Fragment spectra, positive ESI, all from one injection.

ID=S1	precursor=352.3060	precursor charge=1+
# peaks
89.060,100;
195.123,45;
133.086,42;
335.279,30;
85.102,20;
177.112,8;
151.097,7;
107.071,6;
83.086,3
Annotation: Ion C18H42NO5+, likely [M+NH4]+ of C18H38O5; structure open. Elutes at 10.3 min.
Assigned peaks: m/z 335.279 C18H39O5+ loss of NH3; m/z 195.123 C8H19O5+; m/z 151.097 C6H15O4+; m/z 107.071 C4H11O3+; m/z 85.102 C6H13+
Structure candidates for C18H38O5 [M+NH4]+, most likely first: 2-[2-[2-(2-decoxyethoxy)ethoxy]ethoxy]ethanol, CCCCCCCCCCOCCOCCOCCOCCO, p=37%; 2-[2-[2-[2-(8-methylnonoxy)ethoxy]ethoxy]ethoxy]ethanol, CC(C)CCCCCCCOCCOCCOCCOCCO, p=5%; other, p=58%

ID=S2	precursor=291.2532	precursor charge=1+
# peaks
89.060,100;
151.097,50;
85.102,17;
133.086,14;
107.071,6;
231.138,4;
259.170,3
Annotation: Ion C16H35O4+, likely [M+H]+ of C16H34O4; structure open. Class: Organooxygen compounds. Elutes at 10.3 min.
Assigned peaks: m/z 151.097 C6H15O4+; m/z 107.071 C4H11O3+; m/z 85.102 C6H13+
Structure candidates for C16H34O4 [M+H]+, most likely first: 2-[2-(2-decoxyethoxy)ethoxy]ethanol, CCCCCCCCCCOCCOCCOCCO, p=30%; 2-[2-[2-(8-methylnonoxy)ethoxy]ethoxy]ethanol, CC(C)CCCCCCCOCCOCCOCCO, p=16%; 2-[2-[2-(7-methylnonoxy)ethoxy]ethoxy]ethanol, CCC(C)CCCCCCOCCOCCOCCO, p=6%; 2-[2-[2-(3-methylnonoxy)ethoxy]ethoxy]ethanol, CCCCCCC(C)CCOCCOCCOCCO, p=6%; other, p=42%

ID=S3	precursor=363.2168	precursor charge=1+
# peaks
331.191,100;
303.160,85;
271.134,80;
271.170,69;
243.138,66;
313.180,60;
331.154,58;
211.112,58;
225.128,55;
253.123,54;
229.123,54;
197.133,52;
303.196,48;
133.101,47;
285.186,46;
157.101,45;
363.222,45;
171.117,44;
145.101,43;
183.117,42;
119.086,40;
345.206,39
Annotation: Composition C21H31O5+; not identified further. Elutes at 10.1 min.
Assigned peaks: m/z 363.222 C21H31O5+ (precursor); m/z 345.206 C21H29O4+ loss of H2O; m/z 331.191 C20H27O4+ loss of CH4O; m/z 313.180 C20H25O3+ loss of CH6O2; m/z 303.196 C19H27O3+ loss of C2H4O2; m/z 303.160 C18H23O4+ loss of C3H8O; m/z 285.186 C19H25O2+ loss of C2H6O3; m/z 271.170 C18H23O2+ loss of C3H8O3; m/z 243.138 C16H19O2+; m/z 229.123 C15H17O2+; m/z 197.133 C15H17+; m/z 183.117 C14H15+; m/z 171.117 C13H15+; m/z 157.101 C12H13+; m/z 145.101 C11H13+; m/z 133.101 C10H13+; m/z 119.086 C9H11+

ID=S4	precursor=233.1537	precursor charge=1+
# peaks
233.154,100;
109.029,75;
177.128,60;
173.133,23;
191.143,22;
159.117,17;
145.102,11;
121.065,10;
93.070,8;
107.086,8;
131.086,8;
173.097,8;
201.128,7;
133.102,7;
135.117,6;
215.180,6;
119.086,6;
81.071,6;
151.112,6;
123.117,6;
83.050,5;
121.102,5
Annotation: Composition C15H21O2+; not identified further. Elutes at 10.5 min.
Assigned peaks: m/z 233.154 C15H21O2+ (precursor); m/z 201.128 C14H17O+ loss of CH4O; m/z 191.143 C13H19O+ loss of C2H2O; m/z 177.128 C12H17O+ loss of C3H4O; m/z 173.133 C13H17+ loss of C2H4O2; m/z 173.097 C12H13O+ loss of C3H8O; m/z 159.117 C12H15+ loss of C3H6O2; m/z 151.112 C10H15O+ loss of C5H6O; m/z 145.102 C11H13+ loss of C4H8O2; m/z 135.117 C10H15+ loss of C5H6O2; m/z 133.102 C10H13+; m/z 131.086 C10H11+; m/z 123.117 C9H15+; m/z 121.102 C9H13+; m/z 121.065 C8H9O+; m/z 119.086 C9H11+; m/z 109.029 C6H5O2+; m/z 107.086 C8H11+; m/z 93.070 C7H9+; m/z 83.050 C5H7O+; m/z 81.071 C6H9+

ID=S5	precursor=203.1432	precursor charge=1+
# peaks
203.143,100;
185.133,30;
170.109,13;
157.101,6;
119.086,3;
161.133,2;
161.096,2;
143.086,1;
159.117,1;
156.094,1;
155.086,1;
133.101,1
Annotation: Composition C14H19O+; not identified further. Elutes at 10.4 min.
Assigned peaks: m/z 203.143 C14H19O+ (precursor); m/z 185.133 C14H17+ loss of H2O; m/z 170.109 C13H14+•; m/z 161.133 C12H17+ loss of C2H2O; m/z 161.096 C11H13O+ loss of C3H6; m/z 159.117 C12H15+ loss of C2H4O; m/z 157.101 C12H13+ loss of C2H6O; m/z 143.086 C11H11+ loss of C3H8O; m/z 119.086 C9H11+ loss of C5H8O

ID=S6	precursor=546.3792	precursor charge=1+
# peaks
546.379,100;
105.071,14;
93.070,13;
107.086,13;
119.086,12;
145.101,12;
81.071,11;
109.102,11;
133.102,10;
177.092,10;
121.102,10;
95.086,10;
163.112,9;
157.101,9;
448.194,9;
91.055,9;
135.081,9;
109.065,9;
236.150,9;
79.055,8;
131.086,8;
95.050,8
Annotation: Lipid: LDGTS 22:6 (C32H51NO6, [M+H]+). The chain is known only by its carbons and double bonds. Elutes at 10.1 min.
Assigned peaks: m/z 546.379 C32H52NO6+ (precursor); m/z 236.150 C10H22NO5+; m/z 177.092 C11H13O2+; m/z 163.112 C11H15O+; m/z 157.101 C12H13+; m/z 145.101 C11H13+; m/z 135.081 C9H11O+; m/z 133.102 C10H13+; m/z 131.086 C10H11+; m/z 121.102 C9H13+; m/z 119.086 C9H11+; m/z 109.102 C8H13+; m/z 109.065 C7H9O+; m/z 107.086 C8H11+; m/z 105.071 C8H9+; m/z 95.086 C7H11+; m/z 95.050 C6H7O+; m/z 93.070 C7H9+; m/z 91.055 C7H7+; m/z 81.071 C6H9+; m/z 79.055 C6H7+

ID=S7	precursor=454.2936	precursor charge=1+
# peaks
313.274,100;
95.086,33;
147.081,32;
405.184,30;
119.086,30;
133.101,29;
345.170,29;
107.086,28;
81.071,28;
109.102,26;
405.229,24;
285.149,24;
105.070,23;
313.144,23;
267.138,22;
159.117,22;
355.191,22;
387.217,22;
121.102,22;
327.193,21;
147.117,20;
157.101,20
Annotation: Fragments are those of a lysophosphatidylethanolamine. Mass fits LPE 16:0, C21H44NO7P, as [M+H]+. Elutes at 10.2 min.
Assigned peaks: m/z 313.274 C19H37O3+; m/z 159.117 C12H15+; m/z 157.101 C12H13+; m/z 147.117 C11H15+; m/z 147.081 C10H11O+; m/z 133.101 C10H13+; m/z 121.102 C9H13+; m/z 119.086 C9H11+; m/z 109.102 C8H13+; m/z 107.086 C8H11+; m/z 105.070 C8H9+; m/z 95.086 C7H11+; m/z 81.071 C6H9+

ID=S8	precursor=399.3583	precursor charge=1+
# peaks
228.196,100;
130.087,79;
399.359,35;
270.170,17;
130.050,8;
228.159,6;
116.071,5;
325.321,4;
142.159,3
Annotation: Ion C23H47N2O3+, likely [M+H]+ of C23H46N2O3; structure open. Class: Carboxylic acids and derivatives. Elutes at 10.3 min.
Assigned peaks: m/z 399.359 C23H47N2O3+ (precursor); m/z 228.196 C13H26NO2+; m/z 228.159 C12H22NO3+; m/z 130.087 C6H12NO2+; m/z 130.050 C5H8NO3+; m/z 116.071 C5H10NO2+

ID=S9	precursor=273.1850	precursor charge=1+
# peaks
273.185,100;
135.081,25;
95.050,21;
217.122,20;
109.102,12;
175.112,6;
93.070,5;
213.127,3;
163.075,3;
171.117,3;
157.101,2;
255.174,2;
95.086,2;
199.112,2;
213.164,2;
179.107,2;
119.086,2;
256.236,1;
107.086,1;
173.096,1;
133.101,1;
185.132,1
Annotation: Composition C18H25O2+; not identified further. Elutes at 10.5 min.
Assigned peaks: m/z 273.185 C18H25O2+ (precursor); m/z 217.122 C14H17O2+ loss of C4H8; m/z 213.164 C16H21+ loss of C2H4O2; m/z 213.127 C15H17O+ loss of C3H8O; m/z 199.112 C14H15O+ loss of C4H10O; m/z 185.132 C14H17+ loss of C4H8O2; m/z 179.107 C11H15O2+ loss of C7H10; m/z 175.112 C12H15O+ loss of C6H10O; m/z 173.096 C12H13O+; m/z 171.117 C13H15+; m/z 163.075 C10H11O2+; m/z 157.101 C12H13+; m/z 135.081 C9H11O+; m/z 133.101 C10H13+; m/z 119.086 C9H11+; m/z 109.102 C8H13+; m/z 107.086 C8H11+; m/z 95.086 C7H11+; m/z 95.050 C6H7O+; m/z 93.070 C7H9+

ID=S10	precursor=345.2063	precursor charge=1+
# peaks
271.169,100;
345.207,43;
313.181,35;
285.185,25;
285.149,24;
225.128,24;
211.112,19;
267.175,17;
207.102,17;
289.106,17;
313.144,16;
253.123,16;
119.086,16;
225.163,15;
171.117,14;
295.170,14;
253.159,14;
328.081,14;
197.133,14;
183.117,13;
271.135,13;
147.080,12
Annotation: Composition C21H29O4+; not identified further. Elutes at 10.2 min.
Assigned peaks: m/z 345.207 C21H29O4+ (precursor); m/z 313.181 C20H25O3+ loss of CH4O; m/z 295.170 C20H23O2+ loss of CH6O2; m/z 285.185 C19H25O2+ loss of C2H4O2; m/z 285.149 C18H21O3+ loss of C3H8O; m/z 271.169 C18H23O2+ loss of C3H6O2; m/z 267.175 C19H23O+ loss of C2H6O3; m/z 253.159 C18H21O+ loss of C3H8O3; m/z 225.128 C16H17O+; m/z 211.112 C15H15O+; m/z 207.102 C12H15O3+; m/z 197.133 C15H17+; m/z 183.117 C14H15+; m/z 171.117 C13H15+; m/z 147.080 C10H11O+; m/z 119.086 C9H11+

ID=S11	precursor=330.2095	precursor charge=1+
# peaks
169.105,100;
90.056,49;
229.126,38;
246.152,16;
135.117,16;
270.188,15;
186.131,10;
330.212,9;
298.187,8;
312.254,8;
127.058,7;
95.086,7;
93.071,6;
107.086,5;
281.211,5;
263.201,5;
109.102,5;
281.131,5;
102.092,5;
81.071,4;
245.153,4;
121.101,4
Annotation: Ion C17H32NO3S+, likely [M+H]+ of C17H31NO3S; structure open. Elutes at 10.5 min.
Assigned peaks: m/z 330.212 C17H32NO3S+ (precursor); m/z 281.211 C17H29O3+ loss of H3NS; m/z 263.201 C17H27O2+ loss of H5NOS; m/z 246.152 C12H24NO2S+ loss of C5H8O; m/z 229.126 C12H21O2S+; m/z 186.131 C10H20NS+; m/z 169.105 C10H17S+; m/z 135.117 C10H15+; m/z 127.058 C7H11S+; m/z 109.102 C8H13+; m/z 107.086 C8H11+; m/z 102.092 C5H12NO+; m/z 95.086 C7H11+; m/z 93.071 C7H9+; m/z 90.056 C3H8NO2+; m/z 81.071 C6H9+

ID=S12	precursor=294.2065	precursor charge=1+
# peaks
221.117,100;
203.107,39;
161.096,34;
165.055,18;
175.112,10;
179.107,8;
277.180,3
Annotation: Composition C17H28NO3+; not identified further. Elutes at 10.4 min.
Assigned peaks: m/z 221.117 C13H17O3+ loss of C4H11N; m/z 179.107 C11H15O2+; m/z 175.112 C12H15O+; m/z 165.055 C9H9O3+; m/z 161.096 C11H13O+

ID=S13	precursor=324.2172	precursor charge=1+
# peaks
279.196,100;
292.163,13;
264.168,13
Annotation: Composition C18H30NO4+; not identified further. Elutes at 10.1 min.
Assigned peaks: m/z 279.196 C17H27O3+ loss of CH3NO

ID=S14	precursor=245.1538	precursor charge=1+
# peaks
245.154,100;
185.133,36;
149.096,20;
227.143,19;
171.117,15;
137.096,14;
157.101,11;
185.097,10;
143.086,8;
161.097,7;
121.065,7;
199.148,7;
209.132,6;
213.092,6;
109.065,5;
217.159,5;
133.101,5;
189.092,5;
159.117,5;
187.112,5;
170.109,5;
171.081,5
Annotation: Composition C16H21O2+; not identified further. Elutes at 10.2 min.
Assigned peaks: m/z 245.154 C16H21O2+ (precursor); m/z 227.143 C16H19O+ loss of H2O; m/z 217.159 C15H21O+ loss of CO; m/z 199.148 C15H19+ loss of CH2O2; m/z 189.092 C12H13O2+ loss of C4H8; m/z 187.112 C13H15O+ loss of C3H6O; m/z 185.133 C14H17+ loss of C2H4O2; m/z 185.097 C13H13O+ loss of C3H8O; m/z 171.117 C13H15+ loss of C3H6O2; m/z 171.081 C12H11O+ loss of C4H10O; m/z 170.109 C13H14+•; m/z 161.097 C11H13O+ loss of C5H8O; m/z 159.117 C12H15+ loss of C4H6O2; m/z 157.101 C12H13+ loss of C4H8O2; m/z 149.096 C10H13O+ loss of C6H8O; m/z 143.086 C11H11+; m/z 137.096 C9H13O+; m/z 133.101 C10H13+; m/z 121.065 C8H9O+; m/z 109.065 C7H9O+

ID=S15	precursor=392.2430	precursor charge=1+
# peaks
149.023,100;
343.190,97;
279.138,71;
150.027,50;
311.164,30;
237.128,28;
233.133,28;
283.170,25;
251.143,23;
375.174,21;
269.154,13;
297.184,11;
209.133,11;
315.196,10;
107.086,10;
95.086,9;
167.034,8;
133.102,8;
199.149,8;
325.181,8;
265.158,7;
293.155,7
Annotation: Ion C22H34NO5+, likely [M+NH4]+ of C22H30O5; structure open. Elutes at 10.4 min.
Assigned peaks: m/z 343.190 C21H27O4+ loss of CH7NO; m/z 325.181 C21H25O3+ loss of CH9NO2; m/z 315.196 C20H27O3+ loss of C2H7NO2; m/z 311.164 C20H23O3+ loss of C2H11NO2; m/z 293.155 C20H21O2+ loss of C2H13NO3; m/z 283.170 C19H23O2+; m/z 279.138 C19H19O2+; m/z 209.133 C16H17+; m/z 199.149 C15H19+; m/z 167.034 C8H7O4+; m/z 149.023 C8H5O3+; m/z 133.102 C10H13+; m/z 107.086 C8H11+; m/z 95.086 C7H11+

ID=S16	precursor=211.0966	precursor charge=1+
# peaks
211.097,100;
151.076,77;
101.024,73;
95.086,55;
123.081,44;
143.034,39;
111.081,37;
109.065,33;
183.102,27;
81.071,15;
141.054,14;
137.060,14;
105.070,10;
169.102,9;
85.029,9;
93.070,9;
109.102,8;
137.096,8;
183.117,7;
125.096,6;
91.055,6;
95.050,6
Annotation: Composition C11H15O4+; not identified further. Elutes at 10.4 min.
Assigned peaks: m/z 211.097 C11H15O4+ (precursor); m/z 183.102 C10H15O3+ loss of CO; m/z 151.076 C9H11O2+ loss of C2H4O2; m/z 143.034 C6H7O4+ loss of C5H8; m/z 141.054 C7H9O3+ loss of C4H6O; m/z 137.096 C9H13O+ loss of C2H2O3; m/z 137.060 C8H9O2+ loss of C3H6O2; m/z 125.096 C8H13O+ loss of C3H2O3; m/z 123.081 C8H11O+ loss of C3H4O3; m/z 111.081 C7H11O+; m/z 109.102 C8H13+; m/z 109.065 C7H9O+; m/z 105.070 C8H9+; m/z 101.024 C4H5O3+; m/z 95.086 C7H11+; m/z 95.050 C6H7O+; m/z 93.070 C7H9+; m/z 91.055 C7H7+; m/z 85.029 C4H5O2+; m/z 81.071 C6H9+

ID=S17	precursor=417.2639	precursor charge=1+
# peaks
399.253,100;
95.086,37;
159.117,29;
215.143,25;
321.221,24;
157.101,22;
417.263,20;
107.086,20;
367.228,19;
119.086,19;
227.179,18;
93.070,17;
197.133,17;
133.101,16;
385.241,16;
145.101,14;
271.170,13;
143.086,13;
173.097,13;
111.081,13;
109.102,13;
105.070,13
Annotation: Composition C25H37O5+; not identified further. Elutes at 10.5 min.
Assigned peaks: m/z 417.263 C25H37O5+ (precursor); m/z 399.253 C25H35O4+ loss of H2O; m/z 367.228 C24H31O3+ loss of CH6O2; m/z 271.170 C18H23O2+; m/z 227.179 C17H23+; m/z 215.143 C15H19O+; m/z 197.133 C15H17+; m/z 173.097 C12H13O+; m/z 159.117 C12H15+; m/z 157.101 C12H13+; m/z 145.101 C11H13+; m/z 143.086 C11H11+; m/z 133.101 C10H13+; m/z 119.086 C9H11+; m/z 111.081 C7H11O+; m/z 109.102 C8H13+; m/z 107.086 C8H11+; m/z 105.070 C8H9+; m/z 95.086 C7H11+; m/z 93.070 C7H9+

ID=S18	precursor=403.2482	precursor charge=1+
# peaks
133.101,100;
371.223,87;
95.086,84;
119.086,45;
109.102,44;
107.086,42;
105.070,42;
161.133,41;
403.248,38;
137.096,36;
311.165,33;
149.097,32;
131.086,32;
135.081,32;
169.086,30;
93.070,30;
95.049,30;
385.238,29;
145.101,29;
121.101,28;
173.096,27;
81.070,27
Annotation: Composition C24H35O5+; not identified further. Elutes at 10.5 min.
Assigned peaks: m/z 403.248 C24H35O5+ (precursor); m/z 385.238 C24H33O4+ loss of H2O; m/z 371.223 C23H31O4+ loss of CH4O; m/z 173.096 C12H13O+; m/z 169.086 C9H13O3+; m/z 161.133 C12H17+; m/z 149.097 C10H13O+; m/z 145.101 C11H13+; m/z 137.096 C9H13O+; m/z 135.081 C9H11O+; m/z 133.101 C10H13+; m/z 131.086 C10H11+; m/z 121.101 C9H13+; m/z 119.086 C9H11+; m/z 109.102 C8H13+; m/z 107.086 C8H11+; m/z 105.070 C8H9+; m/z 95.086 C7H11+; m/z 95.049 C6H7O+; m/z 93.070 C7H9+; m/z 81.070 C6H9+

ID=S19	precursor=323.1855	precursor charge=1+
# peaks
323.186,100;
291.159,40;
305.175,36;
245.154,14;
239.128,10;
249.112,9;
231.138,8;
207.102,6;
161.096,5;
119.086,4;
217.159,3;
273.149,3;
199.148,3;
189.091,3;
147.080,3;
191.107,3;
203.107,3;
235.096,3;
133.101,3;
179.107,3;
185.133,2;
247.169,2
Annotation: Ion C18H27O5+, likely [M+H]+ of C18H26O5; structure open. Elutes at 10.1 min.
Assigned peaks: m/z 323.186 C18H27O5+ (precursor); m/z 305.175 C18H25O4+ loss of H2O; m/z 291.159 C17H23O4+ loss of CH4O; m/z 273.149 C17H21O3+ loss of CH6O2; m/z 247.169 C16H23O2+ loss of C2H4O3; m/z 245.154 C16H21O2+ loss of C2H6O3; m/z 239.128 C13H19O4+ loss of C5H8O; m/z 231.138 C15H19O2+ loss of C3H8O3; m/z 217.159 C15H21O+; m/z 207.102 C12H15O3+; m/z 203.107 C13H15O2+; m/z 199.148 C15H19+; m/z 191.107 C12H15O2+; m/z 189.091 C12H13O2+; m/z 185.133 C14H17+; m/z 179.107 C11H15O2+; m/z 161.096 C11H13O+; m/z 147.080 C10H11O+; m/z 133.101 C10H13+; m/z 119.086 C9H11+

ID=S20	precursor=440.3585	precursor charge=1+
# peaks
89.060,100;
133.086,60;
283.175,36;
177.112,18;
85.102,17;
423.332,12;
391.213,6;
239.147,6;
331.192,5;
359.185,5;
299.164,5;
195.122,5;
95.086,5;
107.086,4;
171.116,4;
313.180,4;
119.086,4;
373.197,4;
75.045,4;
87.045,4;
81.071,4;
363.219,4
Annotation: Ion C22H50NO7+, likely [M+NH4]+ of C22H46O7; structure open. Class: Organooxygen compounds. Elutes at 10.3 min.
Assigned peaks: m/z 423.332 C22H47O7+ loss of NH3; m/z 283.175 C12H27O7+; m/z 177.112 C8H17O4+; m/z 133.086 C6H13O3+; m/z 119.086 C9H11+; m/z 107.086 C8H11+; m/z 95.086 C7H11+; m/z 89.060 C4H9O2+; m/z 85.102 C6H13+
Structure candidates for C22H46O7 [M+NH4]+, most likely first: CCCCCCCCCCOCCOCCOCCOCCOCCOCCO, p=44%; CC(C)CCCCCCCOCCOCCOCCOCCOCCOCCO, p=5%; other, p=51%

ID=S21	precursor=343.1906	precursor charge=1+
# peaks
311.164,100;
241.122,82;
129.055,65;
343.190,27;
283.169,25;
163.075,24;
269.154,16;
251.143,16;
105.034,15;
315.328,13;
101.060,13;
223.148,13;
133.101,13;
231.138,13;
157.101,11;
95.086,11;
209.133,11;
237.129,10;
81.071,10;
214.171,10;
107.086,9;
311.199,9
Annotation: Ion C21H27O4+, likely [M+H]+ of C21H26O4; structure open. Elutes at 10.5 min.
Assigned peaks: m/z 343.190 C21H27O4+ (precursor); m/z 311.164 C20H23O3+ loss of CH4O; m/z 283.169 C19H23O2+ loss of C2H4O2; m/z 269.154 C18H21O2+ loss of C3H6O2; m/z 251.143 C18H19O+ loss of C3H8O3; m/z 241.122 C16H17O2+; m/z 237.129 C17H17O+; m/z 231.138 C15H19O2+; m/z 223.148 C17H19+; m/z 209.133 C16H17+; m/z 163.075 C10H11O2+; m/z 157.101 C12H13+; m/z 133.101 C10H13+; m/z 129.055 C6H9O3+; m/z 107.086 C8H11+; m/z 105.034 C7H5O+; m/z 101.060 C5H9O2+; m/z 95.086 C7H11+; m/z 81.071 C6H9+

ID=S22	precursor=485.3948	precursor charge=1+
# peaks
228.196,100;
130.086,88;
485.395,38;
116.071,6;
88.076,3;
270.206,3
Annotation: Tentative composition C27H53N2O5+. Elutes at 10.1 min.
Assigned peaks: m/z 485.395 C27H53N2O5+ (precursor); m/z 228.196 C13H26NO2+; m/z 130.086 C6H12NO2+; m/z 116.071 C5H10NO2+

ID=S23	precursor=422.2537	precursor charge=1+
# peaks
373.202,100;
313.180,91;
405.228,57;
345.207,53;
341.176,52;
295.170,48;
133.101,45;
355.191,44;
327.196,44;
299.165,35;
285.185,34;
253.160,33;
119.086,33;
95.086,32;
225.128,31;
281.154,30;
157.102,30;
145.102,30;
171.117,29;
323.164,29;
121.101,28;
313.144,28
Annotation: Ion C23H36NO6+, likely [M+NH4]+ of C23H32O6; structure open. Elutes at 10.3 min.
Assigned peaks: m/z 405.228 C23H33O6+ loss of NH3; m/z 373.202 C22H29O5+ loss of CH7NO; m/z 355.191 C22H27O4+ loss of CH9NO2; m/z 345.207 C21H29O4+ loss of C2H7NO2; m/z 341.176 C21H25O4+ loss of C2H11NO2; m/z 327.196 C21H27O3+ loss of C2H9NO3; m/z 323.164 C21H23O3+ loss of C2H13NO3; m/z 313.180 C20H25O3+; m/z 295.170 C20H23O2+; m/z 285.185 C19H25O2+; m/z 225.128 C16H17O+; m/z 171.117 C13H15+; m/z 157.102 C12H13+; m/z 145.102 C11H13+; m/z 133.101 C10H13+; m/z 121.101 C9H13+; m/z 119.086 C9H11+; m/z 95.086 C7H11+

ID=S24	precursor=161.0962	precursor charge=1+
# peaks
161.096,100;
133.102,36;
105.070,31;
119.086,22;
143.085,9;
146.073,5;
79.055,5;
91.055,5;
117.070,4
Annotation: Composition C11H13O+; not identified further. Elutes at 10.4 min.
Assigned peaks: m/z 161.096 C11H13O+ (precursor); m/z 146.073 C10H10O+•; m/z 143.085 C11H11+ loss of H2O; m/z 133.102 C10H13+ loss of CO; m/z 119.086 C9H11+ loss of C2H2O; m/z 117.070 C9H9+ loss of C2H4O; m/z 105.070 C8H9+ loss of C3H4O; m/z 91.055 C7H7+ loss of C4H6O; m/z 79.055 C6H7+ loss of C5H6O

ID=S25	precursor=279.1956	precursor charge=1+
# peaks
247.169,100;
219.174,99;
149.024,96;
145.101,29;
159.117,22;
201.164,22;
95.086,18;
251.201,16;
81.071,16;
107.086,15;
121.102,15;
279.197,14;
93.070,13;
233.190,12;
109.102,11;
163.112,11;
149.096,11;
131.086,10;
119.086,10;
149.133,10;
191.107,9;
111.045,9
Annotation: Composition C17H27O3+; not identified further. Elutes at 10.5 min.
Assigned peaks: m/z 279.197 C17H27O3+ (precursor); m/z 251.201 C16H27O2+ loss of CO; m/z 247.169 C16H23O2+ loss of CH4O; m/z 233.190 C16H25O+ loss of CH2O2; m/z 219.174 C15H23O+ loss of C2H4O2; m/z 201.164 C15H21+ loss of C2H6O3; m/z 191.107 C12H15O2+ loss of C5H12O; m/z 163.112 C11H15O+; m/z 159.117 C12H15+; m/z 149.133 C11H17+; m/z 149.096 C10H13O+; m/z 145.101 C11H13+; m/z 131.086 C10H11+; m/z 121.102 C9H13+; m/z 119.086 C9H11+; m/z 111.045 C6H7O2+; m/z 109.102 C8H13+; m/z 107.086 C8H11+; m/z 95.086 C7H11+; m/z 93.070 C7H9+; m/z 81.071 C6H9+

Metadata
Source given for the study: environmental samples
Acquired on: Q Exactive
Preparation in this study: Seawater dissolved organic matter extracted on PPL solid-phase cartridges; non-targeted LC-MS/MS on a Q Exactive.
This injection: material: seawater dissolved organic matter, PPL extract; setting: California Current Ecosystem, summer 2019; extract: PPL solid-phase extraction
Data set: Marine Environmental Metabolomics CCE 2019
